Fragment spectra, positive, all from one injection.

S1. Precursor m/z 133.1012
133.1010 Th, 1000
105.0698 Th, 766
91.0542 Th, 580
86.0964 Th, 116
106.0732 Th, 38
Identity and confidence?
The ion is best explained as C10H13+. Retention 165 s.
Assigned peaks: 91.0542 C7H7+ (loss of C3H6) | 105.0698 C8H9+ (loss of C2H4) | 133.1010 C10H13+ precursor

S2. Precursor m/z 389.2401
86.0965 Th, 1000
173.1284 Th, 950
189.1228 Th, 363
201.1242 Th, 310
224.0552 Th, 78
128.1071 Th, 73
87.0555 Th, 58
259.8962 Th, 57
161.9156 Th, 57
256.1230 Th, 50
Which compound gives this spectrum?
C17H33N4O6+; most likely C17H32N4O6 as [M+H]+. No structure assigned. Retention 154 s.
Candidates for C17H32N4O6 [M+H]+, with the chance of each: CC(C)CC(NC(=O)C(N)CO)C(=O)NC(CC(C)C)C(=O)NCC(=O)O (in silico) 12% | CCC(C)C(NC(=O)C(N)CO)C(=O)NC(CC(C)C)C(=O)NCC(=O)O (in silico) 3% | none of these 85%
Assigned peaks: 86.0965 C5H12N+ | 87.0555 C3H7N2O+ | 128.1071 C7H14NO+ | 173.1284 C8H17N2O2+ | 189.1228 C8H17N2O3+ | 201.1242 C9H17N2O3+

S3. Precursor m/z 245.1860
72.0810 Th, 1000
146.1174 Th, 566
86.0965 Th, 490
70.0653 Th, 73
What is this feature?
C12H25N2O3+; most likely C12H24N2O3 as [M+H]+. No structure assigned. Class: Carboxylic acids and derivatives. Retention 162 s.
Assigned peaks: 70.0653 C4H8N+ | 72.0810 C4H10N+ | 86.0965 C5H12N+ | 146.1174 C7H16NO2+ (loss of C5H9NO)

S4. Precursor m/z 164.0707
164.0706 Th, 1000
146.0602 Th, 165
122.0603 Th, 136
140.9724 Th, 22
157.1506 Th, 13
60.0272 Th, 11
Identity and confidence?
C9H10NO2+; most likely C9H9NO2 as [M+H]+. No structure assigned. Retention 75 s.
Candidates for C9H9NO2 [M+H]+, with the chance of each: 5-amino-3,4-dihydrochromen-2-one, Nc1cccc2c1CCC(=O)O2 33% | 7-Hydroxy-3,4-dihydrocarbostyril, O=C1CCc2ccc(O)cc2N1 9% | 1H-quinoline-2,2-diol, OC1(O)C=Cc2ccccc2N1 9% | none of these 49%
Assigned peaks: 122.0603 C7H8NO+ (loss of C2H2O) | 146.0602 C9H8NO+ (loss of H2O) | 164.0706 C9H10NO2+ precursor

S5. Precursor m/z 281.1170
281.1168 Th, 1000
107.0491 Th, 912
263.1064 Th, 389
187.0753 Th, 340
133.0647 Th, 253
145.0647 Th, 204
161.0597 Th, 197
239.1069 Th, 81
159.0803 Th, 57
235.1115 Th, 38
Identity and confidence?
Ion formula C18H17O3+; adduct and structure open. Retention 194 s.
Candidates, with the chance of each: Enterolactone, O=C1OCC(Cc2cccc(O)c2)C1Cc1cccc(O)c1 as [M+H-H2O]+ 24% | O=CC(=Cc1ccc(O)cc1)CC=Cc1ccc(O)cc1 as [M+H]+ 9% | none of these 67%
Assigned peaks: 107.0491 C7H7O+ | 133.0647 C9H9O+ | 145.0647 C10H9O+ | 159.0803 C11H11O+ | 161.0597 C10H9O2+ | 187.0753 C12H11O2+ (loss of C6H6O) | 235.1115 C17H15O+ (loss of CH2O2) | 239.1069 C16H15O2+ (loss of C2H2O) | 263.1064 C18H15O2+ (loss of H2O) | 281.1168 C18H17O3+ precursor

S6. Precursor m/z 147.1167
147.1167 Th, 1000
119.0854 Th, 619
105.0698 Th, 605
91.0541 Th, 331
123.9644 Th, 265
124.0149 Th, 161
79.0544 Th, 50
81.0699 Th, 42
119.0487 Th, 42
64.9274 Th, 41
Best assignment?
Ion formula C11H15+; adduct and structure open. May be an in-source fragment. Retention 201 s.
Assigned peaks: 79.0544 C6H7+ (loss of C5H8) | 81.0699 C6H9+ (loss of C5H6) | 91.0541 C7H7+ (loss of C4H8) | 105.0698 C8H9+ (loss of C3H6) | 119.0854 C9H11+ (loss of C2H4) | 147.1167 C11H15+ precursor

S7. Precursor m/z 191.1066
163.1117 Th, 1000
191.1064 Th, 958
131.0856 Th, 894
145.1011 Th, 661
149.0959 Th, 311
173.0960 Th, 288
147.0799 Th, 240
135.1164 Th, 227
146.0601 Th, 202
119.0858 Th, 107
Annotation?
Ion formula C12H15O2+; adduct and structure open. May be an in-source fragment. Retention 160 s.
Assigned peaks: 119.0858 C9H11+ (loss of C3H4O2) | 131.0856 C10H11+ (loss of C2H4O2) | 135.1164 C10H15+ (loss of C2O2) | 145.1011 C11H13+ (loss of CH2O2) | 147.0799 C10H11O+ (loss of C2H4O) | 149.0959 C10H13O+ (loss of C2H2O) | 163.1117 C11H15O+ (loss of CO) | 173.0960 C12H13O+ (loss of H2O) | 191.1064 C12H15O2+ precursor

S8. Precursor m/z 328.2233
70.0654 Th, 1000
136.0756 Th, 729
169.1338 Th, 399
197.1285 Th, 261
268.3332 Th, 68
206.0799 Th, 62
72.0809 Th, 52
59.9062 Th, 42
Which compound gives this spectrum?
C16H30N3O4+; most likely C16H29N3O4 as [M+H]+. No structure assigned. Retention 143 s.
Candidates for C16H29N3O4 [M+H]+, with the chance of each: Pro-Val-Ile, CCC(C)C(NC(=O)C(NC(=O)C1CCCN1)C(C)C)C(=O)O 8% | Diprotin B, CC(C)CC(NC(=O)C1CCCN1C(=O)C(N)C(C)C)C(=O)O 5% | none of these 87%
Assigned peaks: 70.0654 C4H8N+ | 72.0809 C4H10N+ | 136.0756 C8H10NO+ | 169.1338 C9H17N2O+ | 197.1285 C10H17N2O2+

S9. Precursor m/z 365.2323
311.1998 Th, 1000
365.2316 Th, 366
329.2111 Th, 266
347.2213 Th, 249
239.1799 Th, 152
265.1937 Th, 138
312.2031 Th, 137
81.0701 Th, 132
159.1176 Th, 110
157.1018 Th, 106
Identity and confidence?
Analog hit: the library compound | CC(CCC(=O)O)C1CCC2C3C(=O)C(O)C4CC(O)CCC4(C)C3CCC12C | [M+H]+ | delta -42.0470 | -C3H6. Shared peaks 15, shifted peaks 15. Likely C21H32O5, observed as [M+H]+. The scaffold is a hypothesis. Retention 182 s.
Assigned peaks: 81.0701 C6H9+ | 157.1018 C12H13+ | 159.1176 C12H15+ | 239.1799 C18H23+ | 311.1998 C21H27O2+ (loss of 3 H2O) | 329.2111 C21H29O3+ (loss of 2 H2O) | 347.2213 C21H31O4+ (loss of H2O) | 365.2316 C21H33O5+ precursor

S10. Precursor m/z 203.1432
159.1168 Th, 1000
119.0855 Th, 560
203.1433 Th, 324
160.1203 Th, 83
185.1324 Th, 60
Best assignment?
Ion formula C14H19O+; adduct and structure open. May be an in-source fragment. Retention 176 s.
Assigned peaks: 119.0855 C9H11+ (loss of C5H8O) | 159.1168 C12H15+ (loss of C2H4O) | 185.1324 C14H17+ (loss of H2O) | 203.1433 C14H19O+ precursor

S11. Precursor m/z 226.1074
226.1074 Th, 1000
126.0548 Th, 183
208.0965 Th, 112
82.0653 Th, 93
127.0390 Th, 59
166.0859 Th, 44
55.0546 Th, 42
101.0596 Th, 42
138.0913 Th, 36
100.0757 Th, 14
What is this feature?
Ion formula C11H16NO4+; adduct and structure open. Retention 34 s.
Assigned peaks: 55.0546 C4H7+ | 82.0653 C5H8N+ | 100.0757 C5H10NO+ | 101.0596 C5H9O2+ | 126.0548 C6H8NO2+ | 127.0390 C6H7O3+ (loss of C5H9NO) | 138.0913 C8H12NO+ (loss of C3H4O3) | 166.0859 C9H12NO2+ (loss of C2H4O2) | 208.0965 C11H14NO3+ (loss of H2O) | 226.1074 C11H16NO4+ precursor

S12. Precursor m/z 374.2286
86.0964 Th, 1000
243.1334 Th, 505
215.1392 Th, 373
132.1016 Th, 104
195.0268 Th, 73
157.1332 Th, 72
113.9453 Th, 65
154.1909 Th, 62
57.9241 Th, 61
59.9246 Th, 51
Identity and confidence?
C17H32N3O6+; most likely C17H31N3O6 as [M+H]+. No structure assigned. Retention 168 s.
Assigned peaks: 86.0964 C5H12N+ | 132.1016 C6H14NO2+ | 157.1332 C8H17N2O+ | 215.1392 C10H19N2O3+ | 243.1334 C11H19N2O4+

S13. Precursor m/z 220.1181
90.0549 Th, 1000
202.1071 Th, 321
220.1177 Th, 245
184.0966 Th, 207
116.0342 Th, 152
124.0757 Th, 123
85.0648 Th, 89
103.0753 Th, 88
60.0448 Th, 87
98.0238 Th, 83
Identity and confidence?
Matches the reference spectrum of pantothenic acid. Formula C9H17NO5, ion [M+H]+, structure CC(C)(CO)C(O)C(=O)NCCC(=O)O. Retention 31 s.
Assigned peaks: 85.0648 C5H9O+ | 90.0549 C3H8NO2+ | 98.0238 C4H4NO2+ | 103.0753 C5H11O2+ (*C(O)C(C)(C)CO) | 116.0342 C4H6NO3+ (*C(=O)NCCC(=O)O) | 124.0757 C7H10NO+ (loss of C2H8O4) | 184.0966 C9H14NO3+ (loss of 2 H2O) | 202.1071 C9H16NO4+ (loss of H2O) | 220.1177 C9H18NO5+ precursor

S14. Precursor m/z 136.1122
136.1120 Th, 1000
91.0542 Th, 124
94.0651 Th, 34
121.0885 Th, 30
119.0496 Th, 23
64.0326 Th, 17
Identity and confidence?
Ion formula C9H14N+; adduct and structure open. Retention 128 s.
Assigned peaks: 91.0542 C7H7+ (loss of C2H7N) | 94.0651 C6H8N+ (loss of C3H6) | 121.0885 C8H11N+• | 136.1120 C9H14N+ precursor

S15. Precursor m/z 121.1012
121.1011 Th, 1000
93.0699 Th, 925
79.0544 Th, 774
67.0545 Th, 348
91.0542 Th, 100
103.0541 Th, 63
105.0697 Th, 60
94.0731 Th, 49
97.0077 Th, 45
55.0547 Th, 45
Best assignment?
Ion formula C9H13+; adduct and structure open. Retention 160 s.
Assigned peaks: 55.0547 C4H7+ (loss of C5H6) | 67.0545 C5H7+ (loss of C4H6) | 79.0544 C6H7+ (loss of C3H6) | 91.0542 C7H7+ (loss of C2H6) | 93.0699 C7H9+ (loss of C2H4) | 105.0697 C8H9+ (loss of CH4) | 121.1011 C9H13+ precursor

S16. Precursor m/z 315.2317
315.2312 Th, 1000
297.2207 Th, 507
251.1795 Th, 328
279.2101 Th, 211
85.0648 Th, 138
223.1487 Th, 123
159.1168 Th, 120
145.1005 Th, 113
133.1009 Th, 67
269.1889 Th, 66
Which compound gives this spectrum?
Ion formula C21H31O2+; adduct and structure open. Class: Steroids and steroid derivatives. Retention 197 s.
Assigned peaks: 85.0648 C5H9O+ | 133.1009 C10H13+ | 145.1005 C11H13+ | 159.1168 C12H15+ | 251.1795 C19H23+ (loss of C2H8O2) | 269.1889 C19H25O+ (loss of C2H6O) | 279.2101 C21H27+ (loss of 2 H2O) | 297.2207 C21H29O+ (loss of H2O) | 315.2312 C21H31O2+ precursor

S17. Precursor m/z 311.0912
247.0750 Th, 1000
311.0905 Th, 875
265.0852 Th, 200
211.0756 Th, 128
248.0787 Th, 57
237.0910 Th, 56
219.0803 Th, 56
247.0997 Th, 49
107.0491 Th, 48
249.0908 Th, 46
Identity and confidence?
C18H15O5+; most likely C18H14O5 as [M+H]+. No structure assigned. Retention 190 s.
Assigned peaks: 107.0491 C7H7O+ | 211.0756 C14H11O2+ | 219.0803 C16H11O+ (loss of C2H4O4) | 237.0910 C16H13O2+ (loss of C2H2O3) | 247.0750 C17H11O2+ (loss of CH2O2 + H2O) | 249.0908 C17H13O2+ (loss of CH2O3) | 265.0852 C17H13O3+ (loss of CH2O2) | 311.0905 C18H15O5+ precursor

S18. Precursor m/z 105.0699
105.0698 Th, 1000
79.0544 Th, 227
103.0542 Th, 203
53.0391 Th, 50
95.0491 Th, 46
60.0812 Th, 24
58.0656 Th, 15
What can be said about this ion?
Ion formula C8H9+; adduct and structure open. Retention 38 s.
Assigned peaks: 53.0391 C4H5+ (loss of C4H4) | 79.0544 C6H7+ (loss of C2H2) | 105.0698 C8H9+ precursor

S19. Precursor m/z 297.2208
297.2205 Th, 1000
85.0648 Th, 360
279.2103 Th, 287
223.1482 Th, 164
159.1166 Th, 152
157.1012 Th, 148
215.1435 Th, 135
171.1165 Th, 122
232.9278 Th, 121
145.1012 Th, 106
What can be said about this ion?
Ion formula C21H29O+; adduct and structure open. Retention 197 s.
Assigned peaks: 85.0648 C5H9O+ | 145.1012 C11H13+ | 157.1012 C12H13+ | 159.1166 C12H15+ | 171.1165 C13H15+ | 215.1435 C15H19O+ (loss of C6H10) | 223.1482 C17H19+ (loss of C4H10O) | 279.2103 C21H27+ (loss of H2O) | 297.2205 C21H29O+ precursor

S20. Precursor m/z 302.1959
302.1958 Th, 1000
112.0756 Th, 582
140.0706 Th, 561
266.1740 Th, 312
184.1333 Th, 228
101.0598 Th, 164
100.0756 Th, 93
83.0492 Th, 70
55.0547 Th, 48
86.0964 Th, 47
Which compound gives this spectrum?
C15H28NO5+; most likely C15H27NO5 as [M+H]+. No structure assigned. Retention 158 s.
Assigned peaks: 55.0547 C4H7+ | 83.0492 C5H7O+ | 86.0964 C5H12N+ | 100.0756 C5H10NO+ | 101.0598 C5H9O2+ | 112.0756 C6H10NO+ | 140.0706 C7H10NO2+ | 184.1333 C10H18NO2+ | 266.1740 C15H24NO3+ (loss of 2 H2O) | 302.1958 C15H28NO5+ precursor

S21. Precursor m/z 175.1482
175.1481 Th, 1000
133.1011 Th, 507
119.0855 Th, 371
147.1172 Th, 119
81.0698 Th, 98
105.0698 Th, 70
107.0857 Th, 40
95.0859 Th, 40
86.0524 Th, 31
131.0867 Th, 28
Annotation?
Ion formula C13H19+; adduct and structure open. Retention 157 s.
Candidates for C13H20O [M+H-H2O]+, with the chance of each: 2,5,5-trimethyl-1,3,6,7-tetrahydronaphthalen-2-ol, CC1(O)CC=C2C(=CCCC2(C)C)C1 12% | CC1=CC2=CC(O)CC(C)(C)C2CC1 (in silico) 3% | none of these 85%
Assigned peaks: 81.0698 C6H9+ (loss of C7H10) | 95.0859 C7H11+ (loss of C6H8) | 105.0698 C8H9+ (loss of C5H10) | 107.0857 C8H11+ (loss of C5H8) | 119.0855 C9H11+ (loss of C4H8) | 133.1011 C10H13+ (loss of C3H6) | 147.1172 C11H15+ (loss of C2H4) | 175.1481 C13H19+ precursor

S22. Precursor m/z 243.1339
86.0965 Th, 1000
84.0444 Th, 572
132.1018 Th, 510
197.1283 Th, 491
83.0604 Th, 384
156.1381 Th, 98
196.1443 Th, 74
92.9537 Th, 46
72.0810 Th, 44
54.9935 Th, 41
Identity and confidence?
Ion formula C11H19N2O4+; adduct and structure open. Retention 37 s.
Assigned peaks: 72.0810 C4H10N+ | 83.0604 C4H7N2+ | 84.0444 C4H6NO+ | 86.0965 C5H12N+ | 132.1018 C6H14NO2+ | 156.1381 C9H18NO+ (loss of C2HNO3) | 197.1283 C10H17N2O2+ (loss of CH2O2)

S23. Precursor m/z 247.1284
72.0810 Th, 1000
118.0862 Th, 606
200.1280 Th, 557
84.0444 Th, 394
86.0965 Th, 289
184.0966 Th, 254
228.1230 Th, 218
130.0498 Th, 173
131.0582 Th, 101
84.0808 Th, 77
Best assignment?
C10H19N2O5+; most likely C10H18N2O5 as [M+H]+. No structure assigned. Retention 28 s.
Candidates for C10H18N2O5 [M+H]+, with the chance of each: gamma-glutamylvaline, CC(C)C(NC(=O)CCC(N)C(=O)O)C(=O)O 44% | 2-amino-5-[[(1S)-1-carboxybutyl]amino]-5-oxopentanoic acid, CCCC(NC(=O)CCC(N)C(=O)O)C(=O)O 9% | H-glu-val-oh, CC(C)C(NC(=O)C(N)CCC(=O)O)C(=O)O 3% | none of these 44%
Assigned peaks: 72.0810 C4H10N+ | 84.0444 C4H6NO+ | 84.0808 C5H10N+ | 86.0965 C5H12N+ | 118.0862 C5H12NO2+ | 130.0498 C5H8NO3+ | 184.0966 C9H14NO3+ (loss of CH5NO2)

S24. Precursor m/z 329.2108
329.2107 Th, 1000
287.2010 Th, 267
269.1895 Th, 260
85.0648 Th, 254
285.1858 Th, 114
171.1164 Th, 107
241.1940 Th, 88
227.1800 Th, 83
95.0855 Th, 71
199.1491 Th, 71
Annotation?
Level 4: C21H29O3+. Retention 159 s.
Assigned peaks: 85.0648 C5H9O+ | 95.0855 C7H11+ | 171.1164 C13H15+ | 227.1800 C17H23+ | 241.1940 C18H25+ (loss of C3H4O3) | 269.1895 C19H25O+ (loss of C2H4O2) | 285.1858 C19H25O2+ (loss of C2H4O) | 287.2010 C19H27O2+ (loss of C2H2O) | 329.2107 C21H29O3+ precursor

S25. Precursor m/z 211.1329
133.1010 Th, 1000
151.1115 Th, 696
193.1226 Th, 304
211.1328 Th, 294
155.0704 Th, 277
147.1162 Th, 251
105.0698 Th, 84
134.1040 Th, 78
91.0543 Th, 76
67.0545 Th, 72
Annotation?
[M+H]+, C12H18O3, CCC=CCC1C(=O)CCC1CC(=O)O, Jasmonic acid [level 2]. Retention 161 s.
Assigned peaks: 91.0543 C7H7+ | 105.0698 C8H9+ | 133.1010 C10H13+ (loss of C2H6O3) | 147.1162 C11H15+ (loss of CH2O2 + H2O) | 151.1115 C10H15O+ (*C1CCC(=O)C1CC=CCC) | 155.0704 C8H11O3+ (*CC1C(=O)CCC1CC(=O)O) | 193.1226 C12H17O2+ (loss of H2O) | 211.1328 C12H19O3+ precursor

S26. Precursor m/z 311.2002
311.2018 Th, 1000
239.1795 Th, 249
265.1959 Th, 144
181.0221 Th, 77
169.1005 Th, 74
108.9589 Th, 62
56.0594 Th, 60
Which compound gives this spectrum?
Ion formula C21H27O2+; adduct and structure open. Retention 178 s.
Candidates for C21H26O2 [M+H]+, with the chance of each: Cc1ccc(C2OC(=O)C3C=C4C(C)(C)CCCC4(C)C32)cc1 12% | Cc1ccccc1C1OC(=O)C2C=C3C(C)(C)CCCC3(C)C21 6% | CC(C)=CCc1cc(CC=CC(=O)O)cc2c1CC(C)(C)C=C2 6% | none of these 76%
Assigned peaks: 169.1005 C13H13+ | 239.1795 C18H23+ (loss of C3H4O2) | 265.1959 C20H25+ (loss of CH2O2) | 311.2018 C21H27O2+ precursor

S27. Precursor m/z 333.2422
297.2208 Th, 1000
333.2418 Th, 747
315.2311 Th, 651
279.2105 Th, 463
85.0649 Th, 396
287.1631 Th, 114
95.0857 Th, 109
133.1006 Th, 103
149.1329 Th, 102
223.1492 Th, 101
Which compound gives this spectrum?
C21H33O3+; most likely C21H32O3 as [M+H]+. No structure assigned. Retention 197 s.
Candidates for C21H32O3 [M+H]+, with the chance of each: CC(=O)C1CCC2C3CC(=O)C4CC(O)CCC4(C)C3CCC12C 15% | Alfaxalone, CC(=O)C1CCC2C3CCC4CC(O)CCC4(C)C3C(=O)CC12C 12% | 7alpha-hydroxypregnenolone, CC(=O)C1CCC2C3C(O)C=C4CC(O)CCC4(C)C3CCC12C 6% | CC(=O)C1CCC2C3CC=C4CC(O)C(O)CC4(C)C3CCC12C 3% | none of these 64%
Assigned peaks: 85.0649 C5H9O+ | 95.0857 C7H11+ | 133.1006 C10H13+ | 149.1329 C11H17+ | 279.2105 C21H27+ (loss of 3 H2O) | 297.2208 C21H29O+ (loss of 2 H2O) | 315.2311 C21H31O2+ (loss of H2O) | 333.2418 C21H33O3+ precursor

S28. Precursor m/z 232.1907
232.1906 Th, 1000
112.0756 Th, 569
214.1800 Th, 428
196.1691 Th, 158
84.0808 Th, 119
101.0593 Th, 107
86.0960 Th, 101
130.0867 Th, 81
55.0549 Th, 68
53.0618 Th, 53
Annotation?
C12H26NO3+; most likely C12H25NO3 as [M+H]+. No structure assigned. Retention 162 s.
Assigned peaks: 55.0549 C4H7+ | 84.0808 C5H10N+ | 86.0960 C5H12N+ | 101.0593 C5H9O2+ | 112.0756 C6H10NO+ | 130.0867 C6H12NO2+ | 196.1691 C12H22NO+ (loss of 2 H2O) | 214.1800 C12H24NO2+ (loss of H2O) | 232.1906 C12H26NO3+ precursor

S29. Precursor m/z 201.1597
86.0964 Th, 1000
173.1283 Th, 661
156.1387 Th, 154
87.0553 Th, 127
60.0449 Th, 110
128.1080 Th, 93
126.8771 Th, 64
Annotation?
Ion formula C10H21N2O2+; adduct and structure open. Retention 166 s.
Assigned peaks: 60.0449 C2H6NO+ | 86.0964 C5H12N+ | 87.0553 C3H7N2O+ | 156.1387 C9H18NO+ (loss of CH3NO) | 173.1283 C8H17N2O2+ (loss of C2H4)

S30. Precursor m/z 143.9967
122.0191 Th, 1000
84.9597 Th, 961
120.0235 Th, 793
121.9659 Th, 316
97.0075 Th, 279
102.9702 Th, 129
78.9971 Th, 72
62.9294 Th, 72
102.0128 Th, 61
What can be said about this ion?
Not annotated. Retention 182 s.

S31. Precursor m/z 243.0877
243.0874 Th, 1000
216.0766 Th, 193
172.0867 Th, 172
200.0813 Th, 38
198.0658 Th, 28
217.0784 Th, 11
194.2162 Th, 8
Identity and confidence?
[M+H]+ of C12H10N4O2: lumichrome, Cc1cc2nc3[nH]c(=O)[nH]c(=O)c3nc2cc1C. Class: Pteridines and derivatives. Retention 192 s.
Candidates for C12H10N4O2 [M+H]+, with the chance of each: lumichrome, Cc1cc2nc3[nH]c(=O)[nH]c(=O)c3nc2cc1C 94% | none of these 6%
Assigned peaks: 172.0867 C10H10N3+ (loss of C2HNO2) | 198.0658 C11H8N3O+ (loss of CH3NO) | 200.0813 C11H10N3O+ (loss of HNCO) | 216.0766 C11H10N3O2+ (loss of HCN) | 243.0874 C12H11N4O2+ precursor

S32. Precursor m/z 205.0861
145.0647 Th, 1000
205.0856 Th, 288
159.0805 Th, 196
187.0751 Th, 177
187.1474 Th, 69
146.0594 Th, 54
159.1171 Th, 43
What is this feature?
Ion formula C12H13O3+; adduct and structure open. Retention 196 s.
Assigned peaks: 145.0647 C10H9O+ (loss of C2H4O2) | 159.0805 C11H11O+ (loss of CH2O2) | 187.0751 C12H11O2+ (loss of H2O) | 205.0856 C12H13O3+ precursor

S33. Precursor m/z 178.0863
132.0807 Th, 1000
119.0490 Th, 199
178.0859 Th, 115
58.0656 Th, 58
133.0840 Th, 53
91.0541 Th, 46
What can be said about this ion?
C10H12NO2+; most likely C10H11NO2 as [M+H]+. No structure assigned. Retention 157 s.
Candidates for C10H11NO2 [M+H]+, with the chance of each: 1,2,3,4-Tetrahydroisoquinoline-3-carboxylic acid, O=C(O)C1Cc2ccccc2CN1 12% | O=C(O)C1NCCc2ccccc21 3% | none of these 85%
Assigned peaks: 58.0656 C3H8N+ | 91.0541 C7H7+ (loss of C3H5NO2) | 119.0490 C8H7O+ (loss of C2H5NO) | 132.0807 C9H10N+ (loss of CH2O2) | 178.0859 C10H12NO2+ precursor

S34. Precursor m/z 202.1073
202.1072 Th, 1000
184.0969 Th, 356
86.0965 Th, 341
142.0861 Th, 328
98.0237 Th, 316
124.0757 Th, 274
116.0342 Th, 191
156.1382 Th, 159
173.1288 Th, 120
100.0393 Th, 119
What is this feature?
Ion formula C9H16NO4+; adduct and structure open. Retention 33 s.
Assigned peaks: 86.0965 C5H12N+ | 98.0237 C4H4NO2+ | 100.0393 C4H6NO2+ | 116.0342 C4H6NO3+ (loss of C5H10O) | 124.0757 C7H10NO+ (loss of C2H6O3) | 142.0861 C7H12NO2+ (loss of C2H4O2) | 184.0969 C9H14NO3+ (loss of H2O) | 202.1072 C9H16NO4+ precursor

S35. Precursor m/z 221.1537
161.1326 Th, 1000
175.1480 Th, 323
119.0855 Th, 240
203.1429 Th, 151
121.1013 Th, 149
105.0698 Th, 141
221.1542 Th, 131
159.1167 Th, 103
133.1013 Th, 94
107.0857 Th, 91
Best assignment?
C14H21O2+; most likely C14H20O2 as [M+H]+. No structure assigned. Retention 177 s.
Assigned peaks: 105.0698 C8H9+ | 107.0857 C8H11+ | 119.0855 C9H11+ | 121.1013 C9H13+ | 133.1013 C10H13+ (loss of C4H8O2) | 159.1167 C12H15+ (loss of C2H6O2) | 161.1326 C12H17+ (loss of C2H4O2) | 175.1480 C13H19+ (loss of CH2O2) | 203.1429 C14H19O+ (loss of H2O) | 221.1542 C14H21O2+ precursor

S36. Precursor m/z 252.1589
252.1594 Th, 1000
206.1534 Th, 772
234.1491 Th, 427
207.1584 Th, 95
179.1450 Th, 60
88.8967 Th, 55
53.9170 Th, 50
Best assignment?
C14H22NO3+; most likely C14H21NO3 as [M+H]+. No structure assigned. Retention 183 s.
Candidates for C14H21NO3 [M+H]+, with the chance of each: CC(C)CC(NCCc1ccc(O)cc1)C(=O)O 10% | 8-(5-hydroxy-6-methyl-2-pyridinyl)octanoic acid, Cc1nc(CCCCCCCC(=O)O)ccc1O 6% | 2-[(2-hydroxy-2-phenylethyl)amino]-4-methylpentanoic acid, CC(C)CC(NCC(O)c1ccccc1)C(=O)O 5% | none of these 79%
Assigned peaks: 206.1534 C13H20NO+ (loss of CH2O2) | 234.1491 C14H20NO2+ (loss of H2O) | 252.1594 C14H22NO3+ precursor

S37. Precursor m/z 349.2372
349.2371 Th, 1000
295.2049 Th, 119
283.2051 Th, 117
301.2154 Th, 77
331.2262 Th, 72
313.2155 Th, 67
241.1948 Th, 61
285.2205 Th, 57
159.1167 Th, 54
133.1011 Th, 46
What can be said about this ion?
Ion formula C21H33O4+; adduct and structure open. Retention 199 s.
Assigned peaks: 133.1011 C10H13+ | 159.1167 C12H15+ | 241.1948 C18H25+ | 283.2051 C20H27O+ (loss of CH6O3) | 285.2205 C20H29O+ (loss of CH2O2 + H2O) | 295.2049 C21H27O+ (loss of 3 H2O) | 301.2154 C20H29O2+ (loss of CH4O2) | 313.2155 C21H29O2+ (loss of 2 H2O) | 331.2262 C21H31O3+ (loss of H2O) | 349.2371 C21H33O4+ precursor

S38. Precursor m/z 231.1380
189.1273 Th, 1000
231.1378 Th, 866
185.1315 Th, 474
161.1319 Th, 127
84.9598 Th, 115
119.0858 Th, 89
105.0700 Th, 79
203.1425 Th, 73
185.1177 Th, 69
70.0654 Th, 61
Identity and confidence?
Ion formula C15H19O2+; adduct and structure open. Retention 179 s.
Assigned peaks: 105.0700 C8H9+ | 119.0858 C9H11+ | 161.1319 C12H17+ (loss of C3H2O2) | 185.1315 C14H17+ (loss of CH2O2) | 189.1273 C13H17O+ (loss of C2H2O) | 203.1425 C14H19O+ (loss of CO) | 231.1378 C15H19O2+ precursor

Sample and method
Sample origin: Rattus
MS platform: Q Exactive
Preparation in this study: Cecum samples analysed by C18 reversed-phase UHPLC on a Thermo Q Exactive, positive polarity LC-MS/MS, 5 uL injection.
Material: cecum
Method: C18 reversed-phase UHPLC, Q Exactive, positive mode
Study: SEED - Rat Cecum
